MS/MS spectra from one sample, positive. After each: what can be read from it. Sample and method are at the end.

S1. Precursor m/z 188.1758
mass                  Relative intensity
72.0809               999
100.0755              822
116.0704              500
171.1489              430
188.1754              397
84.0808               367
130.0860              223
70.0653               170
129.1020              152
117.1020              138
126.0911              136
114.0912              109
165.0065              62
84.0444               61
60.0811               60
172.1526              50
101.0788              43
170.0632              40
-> Ion C9H22N3O+, likely [M+H]+ of C9H21N3O; structure open. Class: Carboximidic acids and derivatives. RT = 16 s.
Ranked candidates for C9H21N3O [M+H]+: N1-Acetylspermidine, CC(=O)NCCCNCCCCN 27%; something else 73%
Peak formulas, by exact mass: 188.1754 precursor; 171.1489 C9H19N2O+ (NH3 lost); 129.1020 C6H13N2O+ (C3H9N lost); 117.1020 C5H13N2O+ (C4H9N lost); 114.0912 C6H12NO+ (C3H10N2 lost); 100.0755 C5H10NO+ (C4H12N2 lost); 84.0808 C5H10N+; 84.0444 C4H6NO+; 72.0809 C4H10N+; 70.0653 C4H8N+; 60.0811 C3H10N+

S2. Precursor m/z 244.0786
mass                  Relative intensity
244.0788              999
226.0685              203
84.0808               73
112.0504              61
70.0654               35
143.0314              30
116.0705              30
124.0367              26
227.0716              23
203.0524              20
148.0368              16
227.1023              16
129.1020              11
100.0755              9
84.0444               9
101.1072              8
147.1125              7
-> Ion C8H15NNaO6+, likely [M+Na]+ of C8H15NO6; structure open. Class: Organooxygen compounds. RT = 17 s.
Ranked candidates for C8H15NO6 [M+Na]+: C=C(O)NC1C(O)OC(CO)C(O)C1O 9%; N-Acetyl-D-Mannosamine, CC(=O)NC(C=O)C(O)C(O)C(O)CO 4%; something else 87%
Peak formulas, by exact mass: 244.0788 precursor; 226.0685 C8H13NNaO5+ (H2O lost); 203.0524 C6H12NaO6+ (C2H3N lost); 143.0314 C4H8NaO4+; 124.0367 C4H7NNaO2+; 116.0705 C5H10NO2+; 100.0755 C5H10NO+; 84.0808 C5H10N+; 84.0444 C4H6NO+; 70.0654 C4H8N+

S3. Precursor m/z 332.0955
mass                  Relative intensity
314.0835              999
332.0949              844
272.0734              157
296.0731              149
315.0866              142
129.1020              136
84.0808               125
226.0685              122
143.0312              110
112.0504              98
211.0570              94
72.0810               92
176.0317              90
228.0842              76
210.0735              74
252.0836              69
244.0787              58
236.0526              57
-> Formula C11H19NO9, ion [M+Na]+. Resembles N-acetylneuraminate (OC1CC(O)(C(=O)O)OC(C(O)C(O)CO)C1NC(C)=O) but not peak for peak; possibly an isomer. (Organic oxygen compounds / Organooxygen compounds). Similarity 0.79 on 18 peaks. RT = 17 s.
Peak formulas, by exact mass: 332.0949 precursor; 314.0835 C11H17NNaO8+ (H2O lost); 272.0734 C9H15NNaO7+ (C2H4O2 lost); 252.0836 C10H15NNaO5+ (CH4O4 lost); 244.0787 C8H15NNaO6+ (C3H4O3 lost); 228.0842 C8H15NNaO5+; 226.0685 C8H13NNaO5+; 211.0570 C8H12NaO5+; 210.0735 C8H13NNaO4+; 143.0312 C4H8NaO4+

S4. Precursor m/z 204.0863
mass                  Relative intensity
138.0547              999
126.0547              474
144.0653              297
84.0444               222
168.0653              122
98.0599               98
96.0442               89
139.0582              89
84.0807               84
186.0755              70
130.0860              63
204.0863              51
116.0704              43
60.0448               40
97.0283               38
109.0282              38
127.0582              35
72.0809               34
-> Composition C8H14NO5+; not identified further. Class: Organooxygen compounds. Possibly formed in the source. RT = 18 s.
Peak formulas, by exact mass: 204.0863 precursor; 186.0755 C8H12NO4+ (H2O lost); 168.0653 C8H10NO3+ (2 H2O lost); 144.0653 C6H10NO3+ (C2H4O2 lost); 138.0547 C7H8NO2+ (CH6O3 lost); 130.0860 C6H12NO2+ (C2H2O3 lost); 126.0547 C6H8NO2+ (C2H6O3 lost); 116.0704 C5H10NO2+ (C3H4O3 lost); 98.0599 C5H8NO+; 96.0442 C5H6NO+; 84.0807 C5H10N+; 84.0444 C4H6NO+; 60.0448 C2H6NO+

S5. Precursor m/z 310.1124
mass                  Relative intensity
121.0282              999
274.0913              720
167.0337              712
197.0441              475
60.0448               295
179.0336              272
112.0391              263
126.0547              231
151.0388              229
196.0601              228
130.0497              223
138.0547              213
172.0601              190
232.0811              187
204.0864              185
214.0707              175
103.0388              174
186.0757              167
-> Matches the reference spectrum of N-acetylneuraminate. Formula C11H19NO9, ion [M+H]+, structure C(C)(=O)NC1C(O)CC(O)(C(=O)O)OC1C(O)C(O)CO. The isomer Aceneuramic acid (CC(=O)NC(C(O)CC(=O)C(=O)O)C(O)C(O)C(O)CO) fits about as well. Belongs to Organic oxygen compounds / Organooxygen compounds. RT = 18 s.
Peak formulas, by exact mass: 274.0913 C11H16NO7+ (2 H2O lost); 232.0811 C9H14NO6+ (C2H6O3 lost); 214.0707 C9H12NO5+ (C2H8O4 lost); 197.0441 C9H9O5+; 196.0601 C9H10NO4+; 186.0757 C8H12NO4+; 179.0336 C9H7O4+; 172.0601 C7H10NO4+; 167.0337 C8H7O4+; 151.0388 C8H7O3+; 138.0547 C7H8NO2+; 130.0497 C5H8NO3+; 126.0547 C6H8NO2+; 121.0282 C7H5O2+; 112.0391 C5H6NO2+; 103.0388 C4H7O3+; 60.0448 C2H6NO+

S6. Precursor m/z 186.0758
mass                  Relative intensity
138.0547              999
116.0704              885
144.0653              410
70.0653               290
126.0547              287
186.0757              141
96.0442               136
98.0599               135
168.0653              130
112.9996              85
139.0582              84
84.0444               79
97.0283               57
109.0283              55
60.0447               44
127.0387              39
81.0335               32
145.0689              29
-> Composition C8H12NO4+; not identified further. Possibly formed in the source. RT = 19 s.
Peak formulas, by exact mass: 186.0757 precursor; 168.0653 C8H10NO3+ (H2O lost); 144.0653 C6H10NO3+ (C2H2O lost); 138.0547 C7H8NO2+ (CH4O2 lost); 126.0547 C6H8NO2+ (C2H4O2 lost); 116.0704 C5H10NO2+ (C3H2O2 lost); 109.0283 C6H5O2+ (C2H7NO2 lost); 98.0599 C5H8NO+ (C3H4O3 lost); 97.0283 C5H5O2+ (C3H7NO2 lost); 96.0442 C5H6NO+ (C3H6O3 lost); 84.0444 C4H6NO+; 70.0653 C4H8N+; 60.0447 C2H6NO+

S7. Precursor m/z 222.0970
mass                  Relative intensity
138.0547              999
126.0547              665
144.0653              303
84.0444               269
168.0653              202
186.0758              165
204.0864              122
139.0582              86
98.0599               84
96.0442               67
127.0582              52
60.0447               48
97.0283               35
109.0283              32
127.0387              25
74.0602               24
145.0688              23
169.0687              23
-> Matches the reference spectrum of N-acetylglucosamine. Formula C8H15NO6, ion [M+H]+, structure O1C(O)C(NC(C)=O)C(O)C(O)C1CO. The isomer N-Acetyl-D-Mannosamine (CC(=O)NC(C=O)C(O)C(O)C(O)CO) fits about as well. Class: Organooxygen compounds. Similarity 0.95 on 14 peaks. RT = 19 s.
Peak formulas, by exact mass: 204.0864 C8H14NO5+ (H2O lost); 186.0758 C8H12NO4+ (2 H2O lost); 168.0653 C8H10NO3+ (3 H2O lost); 144.0653 C6H10NO3+ (C2H6O3 lost); 138.0547 C7H8NO2+ (CH8O4 lost); 127.0387 C6H7O3+ (C2H9NO3 lost); 126.0547 C6H8NO2+ (C2H8O4 lost); 109.0283 C6H5O2+; 98.0599 C5H8NO+; 97.0283 C5H5O2+; 96.0442 C5H6NO+; 84.0444 C4H6NO+; 60.0447 C2H6NO+

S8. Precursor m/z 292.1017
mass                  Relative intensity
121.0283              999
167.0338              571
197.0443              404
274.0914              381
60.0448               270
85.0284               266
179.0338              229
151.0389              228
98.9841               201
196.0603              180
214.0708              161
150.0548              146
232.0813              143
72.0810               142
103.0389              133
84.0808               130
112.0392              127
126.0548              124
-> Composition C11H18NO8+; not identified further. RT = 20 s.
Peak formulas, by exact mass: 274.0914 C11H16NO7+ (H2O lost); 232.0813 C9H14NO6+ (C2H4O2 lost); 214.0708 C9H12NO5+ (C2H6O3 lost); 197.0443 C9H9O5+ (C2H9NO3 lost); 196.0603 C9H10NO4+ (C2H8O4 lost); 179.0338 C9H7O4+; 167.0338 C8H7O4+; 151.0389 C8H7O3+; 150.0548 C8H8NO2+; 126.0548 C6H8NO2+; 121.0283 C7H5O2+; 112.0392 C5H6NO2+; 103.0389 C4H7O3+; 85.0284 C4H5O2+; 84.0808 C5H10N+; 72.0810 C4H10N+; 60.0448 C2H6NO+

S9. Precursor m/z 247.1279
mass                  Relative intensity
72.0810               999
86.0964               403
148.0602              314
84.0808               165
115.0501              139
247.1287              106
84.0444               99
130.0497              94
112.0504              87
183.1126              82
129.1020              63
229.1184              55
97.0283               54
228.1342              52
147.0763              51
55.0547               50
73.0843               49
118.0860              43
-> Ion C10H19N2O5+, likely [M+H]+ of C10H18N2O5; structure open. Class: Carboxylic acids and derivatives. RT = 20 s.
Ranked candidates for C10H18N2O5 [M+H]+: Val-Glu, CC(C)C(N)C(=O)NC(CCC(=O)O)C(=O)O 15%; something else 85%
Peak formulas, by exact mass: 247.1287 precursor; 229.1184 C10H17N2O4+ (H2O lost); 183.1126 C9H15N2O2+ (CH2O2 + H2O lost); 148.0602 C5H10NO4+ (C5H9NO lost); 147.0763 C5H11N2O3+; 130.0497 C5H8NO3+; 129.1020 C6H13N2O+; 118.0860 C5H12NO2+; 115.0501 C4H7N2O2+; 97.0283 C5H5O2+; 86.0964 C5H12N+; 84.0808 C5H10N+; 84.0444 C4H6NO+; 72.0810 C4H10N+; 55.0547 C4H7+

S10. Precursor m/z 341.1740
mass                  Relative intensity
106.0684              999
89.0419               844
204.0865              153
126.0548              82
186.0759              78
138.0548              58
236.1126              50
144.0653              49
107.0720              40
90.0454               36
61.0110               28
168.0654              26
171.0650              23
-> Not annotated. RT = 21 s

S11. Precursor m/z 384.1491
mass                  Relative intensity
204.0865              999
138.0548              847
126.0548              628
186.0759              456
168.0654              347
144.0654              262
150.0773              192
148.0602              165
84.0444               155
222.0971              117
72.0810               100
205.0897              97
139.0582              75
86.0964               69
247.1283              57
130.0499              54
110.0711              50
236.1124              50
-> Gal.beta.1-4GlcNAc, CC(=O)NC1C(O)OC(CO)C(OC2OC(CO)C(O)C(O)C2O)C1O or a close isomer (C14H25NO11, [M+H]+). Class: Organooxygen compounds. RT = 21 s.
Ranked candidates for C14H25NO11 [M+H]+: Gal.beta.1-4GlcNAc, CC(=O)NC1C(O)OC(CO)C(OC2OC(CO)C(O)C(O)C2O)C1O 27%; Glycan Lacto-N-biose, CC(=O)NC1C(O)OC(CO)C(O)C1OC1OC(CO)C(O)C(O)C1O 14%; beta-Galp-(1->6)-GlcNAcp, CC(=O)NC1C(O)OC(COC2OC(CO)C(O)C(O)C2O)C(O)C1O 7%; beta-GalpNAc-(1->2)-Galp, CC(=O)NC1C(OC2C(O)OC(CO)C(O)C2O)OC(CO)C(O)C1O 3%; something else 49%
Peak formulas, by exact mass: 236.1124 C9H18NO6+; 222.0971 C8H16NO6+; 204.0865 C8H14NO5+; 186.0759 C8H12NO4+; 168.0654 C8H10NO3+; 148.0602 C5H10NO4+; 144.0654 C6H10NO3+; 138.0548 C7H8NO2+; 130.0499 C5H8NO3+; 126.0548 C6H8NO2+; 86.0964 C5H12N+; 84.0444 C4H6NO+; 72.0810 C4H10N+

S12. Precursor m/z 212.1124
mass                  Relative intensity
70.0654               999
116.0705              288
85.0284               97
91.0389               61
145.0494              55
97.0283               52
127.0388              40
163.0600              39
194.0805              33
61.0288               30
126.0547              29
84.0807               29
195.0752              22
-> Composition C7H18NO6+; not identified further. Class: Organooxygen compounds. RT = 21 s.
Peak formulas, by exact mass: 145.0494 C6H9O4+ (CH9NO2 lost); 127.0388 C6H7O3+ (CH11NO3 lost); 97.0283 C5H5O2+; 91.0389 C3H7O3+; 85.0284 C4H5O2+

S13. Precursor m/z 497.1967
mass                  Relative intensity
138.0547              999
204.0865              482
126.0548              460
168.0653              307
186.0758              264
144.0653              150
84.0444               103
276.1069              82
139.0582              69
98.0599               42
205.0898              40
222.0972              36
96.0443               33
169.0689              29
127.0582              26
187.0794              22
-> [M+H]+, C19H32N2O13, CC(=O)NC1C(OC2C(CO)OC(O)C(NC(C)=O)C2OC(C)C(=O)O)OC(CO)C(O)C1O, (NAG)(NAM)-None [level 2]. Class: Organic oxygen compounds > Organooxygen compounds. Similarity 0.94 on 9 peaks. RT = 22 s.
Peak formulas, by exact mass: 276.1069 C11H18NO7+ from *C1C(CO)OC(O)C(NC(C)=O)C1OC(C)C(=O)O; 204.0865 C8H14NO5+ HexNAc oxonium; 186.0758 C8H12NO4+; 168.0653 C8H10NO3+; 144.0653 C6H10NO3+; 138.0547 C7H8NO2+; 126.0548 C6H8NO2+; 98.0599 C5H8NO+; 84.0444 C4H6NO+

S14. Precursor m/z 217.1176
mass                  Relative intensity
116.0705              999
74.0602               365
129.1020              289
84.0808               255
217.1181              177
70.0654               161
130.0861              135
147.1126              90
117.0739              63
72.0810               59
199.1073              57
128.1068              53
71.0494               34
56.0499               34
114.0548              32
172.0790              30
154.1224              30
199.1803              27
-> Ion C9H17N2O4+, likely [M+H]+ of C9H16N2O4; structure open. Class: Carboxylic acids and derivatives. RT = 23 s.
Ranked candidates for C9H16N2O4 [M+H]+: H-thr-pro-oh, CC(O)C(N)C(=O)N1CCCC1C(=O)O 46%; something else 54%
Peak formulas, by exact mass: 217.1181 precursor; 199.1073 C9H15N2O3+ (H2O lost); 147.1126 C6H15N2O2+ (C3H2O2 lost); 130.0861 C6H12NO2+ (C3H5NO2 lost); 129.1020 C6H13N2O+ (C3H4O3 lost); 128.1068 C7H14NO+ (C2H3NO3 lost); 116.0705 C5H10NO2+; 84.0808 C5H10N+; 74.0602 C3H8NO+; 72.0810 C4H10N+; 70.0654 C4H8N+

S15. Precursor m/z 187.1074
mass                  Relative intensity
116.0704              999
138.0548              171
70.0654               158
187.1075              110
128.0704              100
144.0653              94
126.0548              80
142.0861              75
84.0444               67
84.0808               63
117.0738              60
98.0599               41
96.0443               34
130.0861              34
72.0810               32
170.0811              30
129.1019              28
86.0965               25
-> Composition C8H15N2O3+; not identified further. Class: Carboxylic acids and derivatives. RT = 23 s.
Peak formulas, by exact mass: 187.1075 precursor; 144.0653 C6H10NO3+ (C2H5N lost); 142.0861 C7H12NO2+ (CH3NO lost); 138.0548 C7H8NO2+ (CH7NO lost); 128.0704 C6H10NO2+ (C2H5NO lost); 126.0548 C6H8NO2+ (C2H7NO lost); 116.0704 C5H10NO2+ (C3H5NO lost); 98.0599 C5H8NO+ (C3H7NO2 lost); 84.0808 C5H10N+; 84.0444 C4H6NO+; 70.0654 C4H8N+

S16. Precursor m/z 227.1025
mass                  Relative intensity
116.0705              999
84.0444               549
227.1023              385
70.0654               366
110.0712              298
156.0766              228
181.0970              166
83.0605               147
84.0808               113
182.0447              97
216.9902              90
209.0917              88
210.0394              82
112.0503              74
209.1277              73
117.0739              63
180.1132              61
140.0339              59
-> Composition C10H15N2O4+; not identified further. Class: Carboxylic acids and derivatives. RT = 23 s.
Peak formulas, by exact mass: 227.1023 precursor; 209.0917 C10H13N2O3+ (H2O lost); 182.0447 C8H8NO4+ (C2H7N lost); 181.0970 C9H13N2O2+ (CH2O2 lost); 140.0339 C6H6NO3+ (C4H9NO lost); 116.0705 C5H10NO2+; 84.0808 C5H10N+; 84.0444 C4H6NO+; 83.0605 C4H7N2+; 70.0654 C4H8N+

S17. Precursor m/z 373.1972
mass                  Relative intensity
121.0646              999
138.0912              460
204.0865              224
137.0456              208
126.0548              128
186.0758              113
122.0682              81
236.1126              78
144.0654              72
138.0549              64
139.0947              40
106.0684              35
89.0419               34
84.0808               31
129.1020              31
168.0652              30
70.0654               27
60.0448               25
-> Not annotated. RT = 24 s

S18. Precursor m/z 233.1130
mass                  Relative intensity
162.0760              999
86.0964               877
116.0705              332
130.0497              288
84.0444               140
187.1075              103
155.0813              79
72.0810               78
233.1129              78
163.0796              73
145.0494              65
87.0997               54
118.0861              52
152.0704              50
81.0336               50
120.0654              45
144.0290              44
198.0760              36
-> Ion C9H17N2O5+, likely [M+H]+ of C9H16N2O5; structure open. Class: Carboxylic acids and derivatives. RT = 24 s.
Peak formulas, by exact mass: 233.1129 precursor; 187.1075 C8H15N2O3+ (CH2O2 lost); 162.0760 C6H12NO4+ (C3H5NO lost); 155.0813 C7H11N2O2+ (C2H6O3 lost); 152.0704 C8H10NO2+ (CH7NO3 lost); 145.0494 C6H9O4+ (C3H8N2O lost); 144.0290 C5H6NO4+ (C4H11NO lost); 130.0497 C5H8NO3+; 120.0654 C4H10NO3+; 118.0861 C5H12NO2+; 116.0705 C5H10NO2+; 86.0964 C5H12N+; 84.0444 C4H6NO+; 81.0336 C5H5O+; 72.0810 C4H10N+

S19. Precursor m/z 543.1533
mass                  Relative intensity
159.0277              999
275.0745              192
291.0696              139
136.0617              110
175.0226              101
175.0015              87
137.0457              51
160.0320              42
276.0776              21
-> Unassigned. RT = 26 s

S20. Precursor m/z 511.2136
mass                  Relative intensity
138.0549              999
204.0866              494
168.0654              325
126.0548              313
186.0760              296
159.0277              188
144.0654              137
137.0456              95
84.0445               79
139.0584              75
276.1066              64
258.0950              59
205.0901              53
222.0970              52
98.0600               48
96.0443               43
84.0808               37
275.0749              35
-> Composition C20H35N2O13+; not identified further. Class: Organooxygen compounds. RT = 27 s.
Peak formulas, by exact mass: 276.1066 C11H18NO7+; 222.0970 C8H16NO6+; 204.0866 C8H14NO5+; 186.0760 C8H12NO4+; 168.0654 C8H10NO3+; 159.0277 C6H7O5+; 144.0654 C6H10NO3+; 138.0549 C7H8NO2+; 126.0548 C6H8NO2+; 98.0600 C5H8NO+; 96.0443 C5H6NO+; 84.0445 C4H6NO+

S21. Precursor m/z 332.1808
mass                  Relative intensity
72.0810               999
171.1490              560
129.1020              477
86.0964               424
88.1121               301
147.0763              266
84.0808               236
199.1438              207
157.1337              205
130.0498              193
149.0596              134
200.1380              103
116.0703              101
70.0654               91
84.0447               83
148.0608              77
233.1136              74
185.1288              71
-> Ion C14H26N3O6+, likely [M+H]+ of C14H25N3O6; structure open. RT = 28 s.
Ranked candidates for C14H25N3O6 [M+H]+: Val-Val-Asp, CC(C)C(N)C(=O)NC(C(=O)NC(CC(=O)O)C(=O)O)C(C)C 16%; something else 84%
Peak formulas, by exact mass: 233.1136 C9H17N2O5+ (C5H9NO lost); 200.1380 C9H18N3O2+; 199.1438 C10H19N2O2+; 185.1288 C9H17N2O2+; 171.1490 C9H19N2O+; 157.1337 C8H17N2O+; 149.0596 C9H9O2+; 148.0608 C5H10NO4+; 147.0763 C5H11N2O3+; 130.0498 C5H8NO3+; 129.1020 C6H13N2O+; 116.0703 C5H10NO2+; 88.1121 C5H14N+; 86.0964 C5H12N+; 84.0808 C5H10N+; 84.0447 C4H6NO+; 72.0810 C4H10N+; 70.0654 C4H8N+

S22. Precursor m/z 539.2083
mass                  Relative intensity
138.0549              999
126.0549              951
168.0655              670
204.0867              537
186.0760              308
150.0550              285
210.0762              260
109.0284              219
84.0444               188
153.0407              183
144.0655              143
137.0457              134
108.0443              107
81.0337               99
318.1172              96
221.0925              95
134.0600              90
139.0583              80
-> C21H34N2O14, [M+H]+: (NAG)(DAM)-None or an isomer (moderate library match). C1(OC2OC(CO)C(O)C(O)C2NC(C)=O)C(COC(C)=O)OC(O)C(NC(C)=O)C1OC(C)C(=O)O. (Organic oxygen compounds > Organooxygen compounds). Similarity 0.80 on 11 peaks. RT = 28 s.
Peak formulas, by exact mass: 210.0762 C10H12NO4+; 204.0867 C8H14NO5+; 186.0760 C8H12NO4+; 168.0655 C8H10NO3+; 150.0550 C8H8NO2+; 144.0655 C6H10NO3+; 138.0549 C7H8NO2+; 126.0549 C6H8NO2+; 109.0284 C6H5O2+; 108.0443 C6H6NO+; 84.0444 C4H6NO+

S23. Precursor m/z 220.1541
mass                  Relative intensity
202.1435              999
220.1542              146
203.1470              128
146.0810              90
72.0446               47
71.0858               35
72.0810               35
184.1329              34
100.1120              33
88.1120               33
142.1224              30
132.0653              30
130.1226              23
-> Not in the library, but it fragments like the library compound (CCCC(C)NC(C=O)C(O)C(O)C(O)CO) offset by -30.0106 = -CH2O. 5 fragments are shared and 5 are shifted. That gives C10H21NO4 ([M+H]+). Treat the relationship as a lead only. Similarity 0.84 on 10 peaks. RT = 29 s.
Peak formulas, by exact mass: 220.1542 precursor; 202.1435 C10H20NO3+ (H2O lost); 184.1329 C10H18NO2+ (2 H2O lost); 142.1224 C8H16NO+ (C2H6O3 lost); 132.0653 C5H10NO3+ (C5H12O lost); 130.1226 C7H16NO+ (C3H6O3 lost); 100.1120 C6H14N+; 72.0446 C3H6NO+; 71.0858 C5H11+

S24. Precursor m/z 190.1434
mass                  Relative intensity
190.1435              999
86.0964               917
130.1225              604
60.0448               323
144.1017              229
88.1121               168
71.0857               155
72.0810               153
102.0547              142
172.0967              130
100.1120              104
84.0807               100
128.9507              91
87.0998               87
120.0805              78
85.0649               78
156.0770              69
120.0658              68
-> Composition C9H20NO3+; not identified further. RT = 29 s.
Peak formulas, by exact mass: 190.1435 precursor; 144.1017 C7H14NO2+ (C2H6O lost); 130.1225 C7H16NO+ (C2H4O2 lost); 120.0805 C8H10N+ (CH10O3 lost); 120.0658 C4H10NO3+ (C5H10 lost); 102.0547 C4H8NO2+ (C5H12O lost); 100.1120 C6H14N+ (C3H6O3 lost); 88.1121 C5H14N+; 86.0964 C5H12N+; 85.0649 C5H9O+; 84.0807 C5H10N+; 72.0810 C4H10N+; 71.0857 C5H11+; 60.0448 C2H6NO+

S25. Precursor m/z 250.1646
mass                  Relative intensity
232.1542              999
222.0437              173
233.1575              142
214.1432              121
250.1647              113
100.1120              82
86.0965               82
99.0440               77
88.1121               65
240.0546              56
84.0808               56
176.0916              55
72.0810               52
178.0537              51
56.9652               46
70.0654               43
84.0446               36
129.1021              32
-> Ion C11H24NO5+, likely [M+H]+ of C11H23NO5; structure open. Class: Organooxygen compounds. RT = 30 s.
Ranked candidates for C11H23NO5 [M+H]+: 3,4,5,6-tetrahydroxy-2-(pentylamino)hexanal, CCCCCNC(C=O)C(O)C(O)C(O)CO 9%; CC(C)CCNCC1OC(O)(CO)C(O)C1O 4%; CC(C)CCNC(C=O)C(O)C(O)C(O)CO (in silico) 3%; something else 84%
Peak formulas, by exact mass: 250.1647 precursor; 232.1542 C11H22NO4+ (H2O lost); 214.1432 C11H20NO3+ (2 H2O lost); 176.0916 C7H14NO4+ (C4H10O lost); 100.1120 C6H14N+; 99.0440 C5H7O2+; 88.1121 C5H14N+; 86.0965 C5H12N+; 84.0808 C5H10N+; 72.0810 C4H10N+; 70.0654 C4H8N+

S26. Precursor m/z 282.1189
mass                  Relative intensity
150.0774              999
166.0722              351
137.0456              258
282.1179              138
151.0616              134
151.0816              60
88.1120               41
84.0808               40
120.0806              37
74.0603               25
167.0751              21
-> Composition C11H16N5O4+; not identified further. RT = 31 s.
Peak formulas, by exact mass: 282.1179 precursor; 166.0722 C6H8N5O+; 151.0616 C6H7N4O+; 150.0774 C6H8N5+; 137.0456 C5H5N4O+

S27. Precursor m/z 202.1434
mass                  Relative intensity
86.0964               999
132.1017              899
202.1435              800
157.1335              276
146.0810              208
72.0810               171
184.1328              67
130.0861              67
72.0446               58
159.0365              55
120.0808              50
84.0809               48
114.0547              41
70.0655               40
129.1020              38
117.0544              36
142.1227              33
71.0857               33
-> Composition C10H20NO3+; not identified further. Class: Carboxylic acids and derivatives. RT = 32 s.
Peak formulas, by exact mass: 202.1435 precursor; 184.1328 C10H18NO2+ (H2O lost); 146.0810 C6H12NO3+ (C4H8 lost); 132.1017 C6H14NO2+ (C4H6O lost); 130.0861 C6H12NO2+ (C4H8O lost); 120.0808 C8H10N+ (C2H10O3 lost); 114.0547 C5H8NO2+ (C5H12O lost); 86.0964 C5H12N+; 84.0809 C5H10N+; 72.0810 C4H10N+; 72.0446 C3H6NO+; 70.0655 C4H8N+

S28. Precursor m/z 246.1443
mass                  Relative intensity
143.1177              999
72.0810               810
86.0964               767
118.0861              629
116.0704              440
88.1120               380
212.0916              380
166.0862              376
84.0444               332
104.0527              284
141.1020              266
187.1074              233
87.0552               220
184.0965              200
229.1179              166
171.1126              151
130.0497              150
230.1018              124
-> Ion C10H20N3O4+, likely [M+H]+ of C10H19N3O4; structure open. Class: Carboxylic acids and derivatives. RT = 33 s.
Ranked candidates for C10H19N3O4 [M+H]+: Gly-Leu-Gly, CC(C)CC(NC(=O)CN)C(=O)NCC(=O)O 10%; Gly-Ile-Gly, CCC(C)C(NC(=O)CN)C(=O)NCC(=O)O 6%; something else 84%
Peak formulas, by exact mass: 229.1179 C10H17N2O4+ (NH3 lost); 187.1074 C8H15N2O3+ (C2H5NO lost); 184.0965 C9H14NO3+ (CH6N2O lost); 171.1126 C8H15N2O2+ (C2H5NO2 lost); 166.0862 C9H12NO2+ (CH8N2O2 lost); 143.1177 C7H15N2O+; 141.1020 C7H13N2O+; 130.0497 C5H8NO3+; 118.0861 C5H12NO2+; 116.0704 C5H10NO2+; 88.1120 C5H14N+; 87.0552 C3H7N2O+; 86.0964 C5H12N+; 84.0444 C4H6NO+; 72.0810 C4H10N+

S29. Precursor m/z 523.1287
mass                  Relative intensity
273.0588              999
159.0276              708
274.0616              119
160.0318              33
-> Unassigned. RT = 34 s

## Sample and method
Sample origin: Mus musculus
Acquired on: Q Exactive
Preparation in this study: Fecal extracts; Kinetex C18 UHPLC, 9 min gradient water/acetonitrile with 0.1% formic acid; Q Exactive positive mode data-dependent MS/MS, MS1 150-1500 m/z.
Method: C18 UHPLC, Q Exactive, positive mode
Material: feces
Strain: C57BL/6N
Title: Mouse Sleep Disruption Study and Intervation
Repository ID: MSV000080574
